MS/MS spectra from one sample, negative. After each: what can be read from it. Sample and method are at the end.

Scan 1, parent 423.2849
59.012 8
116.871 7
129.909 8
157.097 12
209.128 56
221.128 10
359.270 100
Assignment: Unknown. Elutes at 5.0 min. Collision energy 30.

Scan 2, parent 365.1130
77.089 3
100.003 18 [C3H2NO3-]
135.043 100 [C8H7O2-]
142.065 19 [C10H8N-]
161.023 31 [C9H5O3-]
186.055 22 [C11H8NO2- (loss of C9H9NO3)]
203.081 6 [C11H11N2O2- (loss of C9H6O3)]
229.060 70 [C12H9N2O3- (loss of C8H8O2)]
229.084 4 [C14H13O3- (loss of C6H4N2O2)]
325.261 3
354.809 3
Assignment: Putatively N-Caffeoyltryptophan (C20H18N2O5, [M-H]-): O=C(C=Cc1ccc(O)c(O)c1)NC(Cc1c[nH]c2ccccc12)C(=O)O. Elutes at 5.0 min. Collision energy 30.

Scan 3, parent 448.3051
74.023 32 [C2H4NO2-]
112.073 1
112.083 1
386.304 1
402.299 1
404.316 2 [C25H42NO3- (loss of CO2)]
448.305 100 [C26H42NO5- precursor]
Assignment: Composition C26H42NO5-; not identified further. Elutes at 5.0 min. Collision energy 30.

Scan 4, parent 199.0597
55.017 20 [C3H3O- (loss of C6H8O4)]
59.012 24 [C2H3O2- (loss of C7H8O3)]
69.033 3
73.028 10 [C3H5O2- (loss of C6H6O3)]
83.048 3
85.028 5 [C4H5O2- (loss of C5H6O3)]
87.007 33 [C3H3O3- (loss of C6H8O2)]
95.049 5 [C6H7O- (loss of C3H4O4)]
99.043 92 [C5H7O2- (loss of C4H4O3)]
111.007 4 [C5H3O3- (loss of C4H8O2)]
113.023 3
113.059 8 [C6H9O2- (loss of C3H2O3)]
125.023 18 [C6H5O3- (loss of C3H6O2)]
127.038 24 [C6H7O3- (loss of C3H4O2)]
137.059 10 [C8H9O2- (loss of CH2O3)]
139.038 75 [C7H7O3- (loss of C2H4O2)]
143.034 13 [C6H7O4- (loss of C3H4O)]
155.033 13 [C7H7O4- (loss of C2H4O)]
155.070 11 [C8H11O3- (loss of CO2)]
157.049 7 [C7H9O4- (loss of C2H2O)]
181.049 18 [C9H9O4- (loss of H2O)]
199.060 100 [C9H11O5- precursor]
Assignment: Formula only (level 4): ion C9H11O5-; adduct uncertain. Elutes at 5.0 min. Collision energy 30.

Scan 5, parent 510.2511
74.023 6 [C2H4NO2-]
96.958 92 [HO4S-]
430.294 7 [C26H40NO4- (loss of SO3)]
510.250 100 [C26H40NO7S- precursor]
Assignment: Likely formula C26H41NO7S ([M-H]-, ion C26H40NO7S-). Elutes at 5.0 min. Collision energy 30.
Structure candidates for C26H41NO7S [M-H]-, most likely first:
- CC(CCC(=O)NCC(=O)O)C1CCC2C3CC=C4CC(OS(=O)(=O)O)CCC4(C)C3CCC12C 49%
- other 51%

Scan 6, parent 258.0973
85.882 3
128.070 71 [C6H10NO2- (loss of C5H6O4)]
129.054 4 [C6H9O3- (loss of C5H7NO3)]
170.117 21 [C9H16NO2- (loss of C2O4)]
214.107 100 [C10H16NO4- (loss of CO2)]
258.097 33 [C11H16NO6- precursor]
Assignment: Best ion formula, uncertain: C11H16NO6-. Elutes at 5.1 min. Collision energy 30.
Structure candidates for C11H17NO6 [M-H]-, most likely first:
- 2-(oxane-2-carbonylamino)pentanedioic acid, O=C(O)CCC(NC(=O)C1CCCCO1)C(=O)O 5%
- O=C(O)CCC(C(=O)O)N1CCCCC1C(=O)O (in silico) 4%
- 2-[(2-methyloxolane-2-carbonyl)amino]pentanedioic acid, CC1(C(=O)NC(CCC(=O)O)C(=O)O)CCCO1 4%
- other 87%

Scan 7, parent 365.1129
59.012 3
100.002 25 [C3H2NO3-]
135.043 100 [C8H7O2-]
142.065 14 [C10H8N-]
161.023 36 [C9H5O3-]
186.055 24 [C11H8NO2- (loss of C9H9NO3)]
203.081 4 [C11H11N2O2- (loss of C9H6O3)]
229.060 66 [C12H9N2O3- (loss of C8H8O2)]
304.201 3
323.096 4
332.389 4
Assignment: Putatively N-Caffeoyltryptophan (C20H18N2O5, [M-H]-): O=C(C=Cc1ccc(O)c(O)c1)NC(Cc1c[nH]c2ccccc12)C(=O)O. Elutes at 5.1 min. Collision energy 30.

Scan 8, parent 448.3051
74.023 38 [C2H4NO2-]
112.073 1
386.302 2 [C25H40NO2- (loss of CH2O3)]
404.315 2 [C25H42NO3- (loss of CO2)]
448.305 100 [C26H42NO5- precursor]
Assignment: Composition C26H42NO5-; not identified further. Class: Steroids and steroid derivatives. Possibly formed in the source. Elutes at 5.1 min. Collision energy 30.

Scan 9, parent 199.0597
55.017 18 [C3H3O- (loss of C6H8O4)]
59.012 25 [C2H3O2- (loss of C7H8O3)]
69.033 3
71.048 3
73.028 8 [C3H5O2- (loss of C6H6O3)]
83.049 3
85.028 5 [C4H5O2- (loss of C5H6O3)]
87.007 30 [C3H3O3- (loss of C6H8O2)]
95.048 5 [C6H7O- (loss of C3H4O4)]
99.043 90 [C5H7O2- (loss of C4H4O3)]
111.007 5 [C5H3O3- (loss of C4H8O2)]
113.059 6 [C6H9O2- (loss of C3H2O3)]
125.023 17 [C6H5O3- (loss of C3H6O2)]
127.038 25 [C6H7O3- (loss of C3H4O2)]
137.059 11 [C8H9O2- (loss of CH2O3)]
139.038 71 [C7H7O3- (loss of C2H4O2)]
143.033 11 [C6H7O4- (loss of C3H4O)]
155.033 13 [C7H7O4- (loss of C2H4O)]
155.070 10 [C8H11O3- (loss of CO2)]
157.049 6 [C7H9O4- (loss of C2H2O)]
181.049 23 [C9H9O4- (loss of H2O)]
199.060 100 [C9H11O5- precursor]
Assignment: Formula only (level 4): ion C9H11O5-; adduct uncertain. Elutes at 5.1 min. Collision energy 30.

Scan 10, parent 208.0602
134.060 11 [C8H8NO- (loss of C2H2O3)]
149.047 5
164.070 100 [C9H10NO2- (loss of CO2)]
208.060 30 [C10H10NO4- precursor]
Assignment: Likely formula C10H11NO4 ([M-H]-, ion C10H10NO4-). Elutes at 5.1 min. Collision energy 30.

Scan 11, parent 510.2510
74.023 5 [C2H4NO2-]
96.958 80 [HO4S-]
430.294 6 [C26H40NO4- (loss of SO3)]
510.250 100 [C26H40NO7S- precursor]
Assignment: Likely formula C26H41NO7S ([M-H]-, ion C26H40NO7S-). Elutes at 5.1 min. Collision energy 30.
Structure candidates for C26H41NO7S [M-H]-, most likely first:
- CC(CCC(=O)NCC(=O)O)C1CCC2C3CC=C4CC(OS(=O)(=O)O)CCC4(C)C3CCC12C 49%
- other 51%

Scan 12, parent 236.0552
192.065 100 [C10H10NO3- (loss of CO2)]
236.055 33 [C11H10NO5- precursor]
Assignment: Composition C11H10NO5-; not identified further. Elutes at 5.1 min. Collision energy 30.

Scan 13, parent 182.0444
66.033 100 [C4H4N- (loss of C4H4O4)]
108.044 4 [C6H6NO- (loss of C2H2O3)]
115.002 2
115.107 2
138.054 43 [C7H8NO2- (loss of CO2)]
182.045 12 [C8H8NO4- precursor]
Assignment: Best formula C8H9NO4 as [M-H]-; not identified further. Elutes at 5.1 min. Collision energy 30.

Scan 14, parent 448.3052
74.023 33 [C2H4NO2-]
112.073 1
386.304 1 [C25H40NO2- (loss of CH2O3)]
404.316 1 [C25H42NO3- (loss of CO2)]
448.305 100 [C26H42NO5- precursor]
Assignment: Composition C26H42NO5-; not identified further. Possibly formed in the source. Elutes at 5.1 min. Collision energy 30.

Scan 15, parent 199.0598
55.017 16 [C3H3O- (loss of C6H8O4)]
59.012 19 [C2H3O2- (loss of C7H8O3)]
71.049 2
73.028 9 [C3H5O2- (loss of C6H6O3)]
83.049 2
85.028 3
87.007 25 [C3H3O3- (loss of C6H8O2)]
95.049 3 [C6H7O- (loss of C3H4O4)]
99.044 85 [C5H7O2- (loss of C4H4O3)]
111.007 3
113.059 3
125.023 18 [C6H5O3- (loss of C3H6O2)]
127.038 20 [C6H7O3- (loss of C3H4O2)]
137.059 10 [C8H9O2- (loss of CH2O3)]
139.038 67 [C7H7O3- (loss of C2H4O2)]
143.033 12 [C6H7O4- (loss of C3H4O)]
155.033 9 [C7H7O4- (loss of C2H4O)]
155.069 10 [C8H11O3- (loss of CO2)]
157.049 7 [C7H9O4- (loss of C2H2O)]
169.049 3
181.049 19 [C9H9O4- (loss of H2O)]
199.060 100 [C9H11O5- precursor]
Assignment: Level 4: C9H11O5-. Elutes at 5.1 min. Collision energy 30.

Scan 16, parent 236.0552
122.023 3
123.030 2
192.065 100 [C10H10NO3- (loss of CO2)]
236.055 39 [C11H10NO5- precursor]
Assignment: Likely formula C11H11NO5 ([M-H]-, ion C11H10NO5-). Elutes at 5.2 min. Collision energy 30.

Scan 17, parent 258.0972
54.955 6
84.044 8 [C4H6NO- (loss of C7H10O5)]
128.070 82 [C6H10NO2- (loss of C5H6O4)]
170.117 8 [C9H16NO2- (loss of C2O4)]
214.107 100 [C10H16NO4- (loss of CO2)]
258.097 24 [C11H16NO6- precursor]
Assignment: Best ion formula, uncertain: C11H16NO6-. Elutes at 5.2 min. Collision energy 30.
Structure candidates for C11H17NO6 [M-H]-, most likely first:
- 2-(oxane-2-carbonylamino)pentanedioic acid, O=C(O)CCC(NC(=O)C1CCCCO1)C(=O)O 5%
- O=C(O)CCC(C(=O)O)N1CCCCC1C(=O)O (in silico) 4%
- 2-[(2-methyloxolane-2-carbonyl)amino]pentanedioic acid, CC1(C(=O)NC(CCC(=O)O)C(=O)O)CCCO1 4%
- other 87%

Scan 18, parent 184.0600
70.028 10 [C3H4NO- (loss of C5H6O3)]
83.048 3
96.044 19 [C5H6NO- (loss of C3H4O3)]
98.059 8 [C5H8NO- (loss of C3H2O3)]
125.046 2
140.070 100 [C7H10NO2- (loss of CO2)]
166.049 5 [C8H8NO3- (loss of H2O)]
184.060 84 [C8H10NO4- precursor]
Assignment: Composition C8H10NO4-; not identified further. Elutes at 5.2 min. Collision energy 30.

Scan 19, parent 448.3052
74.023 42 [C2H4NO2-]
112.073 1
386.306 2 [C25H40NO2- (loss of CH2O3)]
404.315 2
448.305 100 [C26H42NO5- precursor]
Assignment: Composition C26H42NO5-; not identified further. Possibly formed in the source. Elutes at 5.2 min. Collision energy 30.

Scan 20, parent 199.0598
55.017 15 [C3H3O- (loss of C6H8O4)]
59.012 18 [C2H3O2- (loss of C7H8O3)]
69.033 4 [C4H5O- (loss of C5H6O4)]
71.048 3 [C4H7O- (loss of C5H4O4)]
73.028 4 [C3H5O2- (loss of C6H6O3)]
83.048 4 [C5H7O- (loss of C4H4O4)]
87.007 28 [C3H3O3- (loss of C6H8O2)]
99.044 80 [C5H7O2- (loss of C4H4O3)]
113.058 5 [C6H9O2- (loss of C3H2O3)]
125.023 21 [C6H5O3- (loss of C3H6O2)]
127.038 24 [C6H7O3- (loss of C3H4O2)]
127.075 3 [C7H11O2- (loss of C2O3)]
137.059 16 [C8H9O2- (loss of CH2O3)]
139.038 65 [C7H7O3- (loss of C2H4O2)]
143.033 5 [C6H7O4- (loss of C3H4O)]
153.055 3
155.034 13 [C7H7O4- (loss of C2H4O)]
155.070 6 [C8H11O3- (loss of CO2)]
180.222 3
181.050 20 [C9H9O4- (loss of H2O)]
199.060 100 [C9H11O5- precursor]
Assignment: Level 4: C9H11O5-. Elutes at 5.2 min. Collision energy 30.

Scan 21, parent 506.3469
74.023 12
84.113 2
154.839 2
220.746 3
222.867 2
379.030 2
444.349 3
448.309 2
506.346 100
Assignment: Not annotated. Elutes at 5.2 min. Collision energy 30.

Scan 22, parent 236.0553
122.023 3
192.065 100 [C10H10NO3- (loss of CO2)]
236.055 35 [C11H10NO5- precursor]
Assignment: Likely formula C11H11NO5 ([M-H]-, ion C11H10NO5-). Elutes at 5.2 min. Collision energy 30.

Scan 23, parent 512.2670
74.023 15 [C2H4NO2- glycinate]
80.928 2
96.958 87 [HO4S- hydrogen sulfate]
414.304 2
432.309 35 [C26H42NO4- (loss of SO3)]
512.266 100 [C26H42NO7S- precursor]
Assignment: Sulfoglycolithocholic acid, CC(CCC(=O)NCC(=O)O)C1CCC2C3CCC4CC(OS(=O)(=O)O)CCC4(C)C3CCC12C; C26H43NO7S, [M-H]-. No standard was run. Elutes at 5.2 min. Collision energy 30.
Structure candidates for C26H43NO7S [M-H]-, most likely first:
- Sulfoglycolithocholic acid, CC(CCC(=O)NCC(=O)O)C1CCC2C3CCC4CC(OS(=O)(=O)O)CCC4(C)C3CCC12C 92%
- other 8%

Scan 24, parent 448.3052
74.023 41 [C2H4NO2-]
112.073 1
386.305 2 [C25H40NO2- (loss of CH2O3)]
404.316 1
448.305 100 [C26H42NO5- precursor]
Assignment: Composition C26H42NO5-; not identified further. Elutes at 5.2 min. Collision energy 30.

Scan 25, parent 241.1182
82.028 13 [C4H4NO- (loss of C7H13NO3)]
112.039 2
130.086 6 [C6H12NO2- (loss of C5H5NO2)]
141.102 12 [C7H13N2O- (loss of C4H4O3)]
197.128 100 [C10H17N2O2- (loss of CO2)]
241.118 94 [C11H17N2O4- precursor]
Assignment: Composition C11H17N2O4-; not identified further. Elutes at 5.3 min. Collision energy 30.

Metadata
Source: Homo sapiens
Instrument: Thermo Q Exactive Plus Orbitrap
Preparation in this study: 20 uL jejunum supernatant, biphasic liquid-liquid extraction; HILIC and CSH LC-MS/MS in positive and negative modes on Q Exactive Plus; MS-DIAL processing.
Material: jejunum lumen supernatant
Time: time point 13
Method: HILIC, negative mode
Sample: factor: Time point 13
Dataset: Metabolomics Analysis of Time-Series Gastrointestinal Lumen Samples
